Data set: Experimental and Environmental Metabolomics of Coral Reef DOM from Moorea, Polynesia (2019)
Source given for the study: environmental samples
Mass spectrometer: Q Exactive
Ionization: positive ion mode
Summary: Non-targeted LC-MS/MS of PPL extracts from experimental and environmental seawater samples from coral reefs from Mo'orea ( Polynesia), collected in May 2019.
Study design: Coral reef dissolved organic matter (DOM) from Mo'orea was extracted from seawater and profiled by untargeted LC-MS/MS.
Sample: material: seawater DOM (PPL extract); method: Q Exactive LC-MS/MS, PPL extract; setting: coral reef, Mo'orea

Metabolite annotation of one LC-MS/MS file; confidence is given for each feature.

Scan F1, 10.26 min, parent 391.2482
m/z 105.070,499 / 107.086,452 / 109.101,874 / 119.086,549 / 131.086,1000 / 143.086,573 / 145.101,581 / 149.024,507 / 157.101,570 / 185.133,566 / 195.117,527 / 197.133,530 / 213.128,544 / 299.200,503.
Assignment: Ion C23H35O5+, likely [M+H]+ of C23H34O5; structure open. (p = 0.86).
Fragment ions: 105.070 C8H9+ | 107.086 C8H11+ | 109.101 C8H13+ | 119.086 C9H11+ | 131.086 C10H11+ | 143.086 C11H11+ | 149.024 C8H5O3+ | 157.101 C12H13+ | 185.133 C14H17+ | 195.117 C15H15+ | 197.133 C15H17+ | 213.128 C15H17O+ | 299.200 C20H27O2+

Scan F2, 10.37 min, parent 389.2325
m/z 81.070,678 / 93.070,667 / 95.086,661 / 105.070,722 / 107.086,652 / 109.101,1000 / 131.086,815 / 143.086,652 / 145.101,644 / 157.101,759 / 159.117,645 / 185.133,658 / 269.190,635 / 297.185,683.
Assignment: The ion is C23H33O5+. (p = 0.99).
Fragment ions: 81.070 C6H9+ | 93.070 C7H9+ | 95.086 C7H11+ | 105.070 C8H9+ | 107.086 C8H11+ | 109.101 C8H13+ | 131.086 C10H11+ | 143.086 C11H11+ | 157.101 C12H13+ | 159.117 C12H15+ | 185.133 C14H17+ | 269.190 C19H25O+ | 297.185 C20H25O2+

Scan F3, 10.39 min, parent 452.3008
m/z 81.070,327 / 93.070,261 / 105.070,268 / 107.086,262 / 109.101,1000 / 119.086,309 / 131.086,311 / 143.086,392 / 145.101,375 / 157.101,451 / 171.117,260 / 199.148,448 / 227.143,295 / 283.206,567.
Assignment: Ion C25H42NO6+, likely [M+NH4]+ of C25H38O6; structure open. (p = 0.99).
Fragment ions: 81.070 C6H9+ | 93.070 C7H9+ | 105.070 C8H9+ | 107.086 C8H11+ | 109.101 C8H13+ | 119.086 C9H11+ | 131.086 C10H11+ | 143.086 C11H11+ | 157.101 C12H13+ | 171.117 C13H15+ | 199.148 C15H19+ | 227.143 C16H19O+

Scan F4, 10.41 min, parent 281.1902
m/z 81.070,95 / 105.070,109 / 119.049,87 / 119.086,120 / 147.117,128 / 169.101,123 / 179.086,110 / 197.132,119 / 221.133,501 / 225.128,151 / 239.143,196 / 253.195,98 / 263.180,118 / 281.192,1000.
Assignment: No annotation.

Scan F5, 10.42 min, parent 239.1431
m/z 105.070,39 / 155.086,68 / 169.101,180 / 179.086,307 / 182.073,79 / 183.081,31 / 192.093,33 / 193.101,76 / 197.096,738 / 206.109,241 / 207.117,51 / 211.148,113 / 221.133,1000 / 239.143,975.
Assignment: The ion is C17H19O+. (p = 1.00) May be an in-source fragment of F4.
Fragment ions: 155.086 C12H11+ | 169.101 C13H13+ | 179.086 C14H11+ | 193.101 C15H13+ | 197.096 C14H13O+ | 206.109 C16H14+• | 207.117 C16H15+ | 211.148 C16H19+ | 221.133 C17H17+ | 239.143 C17H19O+ precursor

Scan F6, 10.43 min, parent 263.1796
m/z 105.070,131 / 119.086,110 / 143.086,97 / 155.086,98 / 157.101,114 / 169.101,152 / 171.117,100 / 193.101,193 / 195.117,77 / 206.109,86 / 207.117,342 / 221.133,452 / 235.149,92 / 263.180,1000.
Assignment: Tentative composition C20H23+. (p = 0.80).
Fragment ions: 105.070 C8H9+ | 119.086 C9H11+ | 143.086 C11H11+ | 155.086 C12H11+ | 157.101 C12H13+ | 169.101 C13H13+ | 171.117 C13H15+ | 193.101 C15H13+ | 195.117 C15H15+ | 206.109 C16H14+• | 207.117 C16H15+ | 221.133 C17H17+ | 235.149 C18H19+ | 263.180 C20H23+ precursor

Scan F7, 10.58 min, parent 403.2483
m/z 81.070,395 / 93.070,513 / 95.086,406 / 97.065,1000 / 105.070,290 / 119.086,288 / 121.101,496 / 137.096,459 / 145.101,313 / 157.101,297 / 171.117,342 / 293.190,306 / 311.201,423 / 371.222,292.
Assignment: Ion C24H35O5+, likely [M+H]+ of C24H34O5; structure open. (p = 0.79).
Fragment ions: 81.070 C6H9+ | 93.070 C7H9+ | 95.086 C7H11+ | 97.065 C6H9O+ | 105.070 C8H9+ | 119.086 C9H11+ | 137.096 C9H13O+ | 157.101 C12H13+ | 171.117 C13H15+ | 293.190 C21H25O+ | 311.201 C21H27O2+ | 371.222 C23H31O4+

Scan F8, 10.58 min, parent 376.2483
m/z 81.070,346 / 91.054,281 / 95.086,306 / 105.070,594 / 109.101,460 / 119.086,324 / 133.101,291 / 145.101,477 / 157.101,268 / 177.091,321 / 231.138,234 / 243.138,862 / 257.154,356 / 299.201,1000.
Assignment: Ion C22H34NO4+, likely [M+NH4]+ of C22H30O4; structure open. (p = 0.98).
Fragment ions: 81.070 C6H9+ | 91.054 C7H7+ | 95.086 C7H11+ | 105.070 C8H9+ | 109.101 C8H13+ | 119.086 C9H11+ | 157.101 C12H13+ | 177.091 C11H13O2+ | 231.138 C15H19O2+ | 243.138 C16H19O2+ | 257.154 C17H21O2+ | 299.201 C20H27O2+
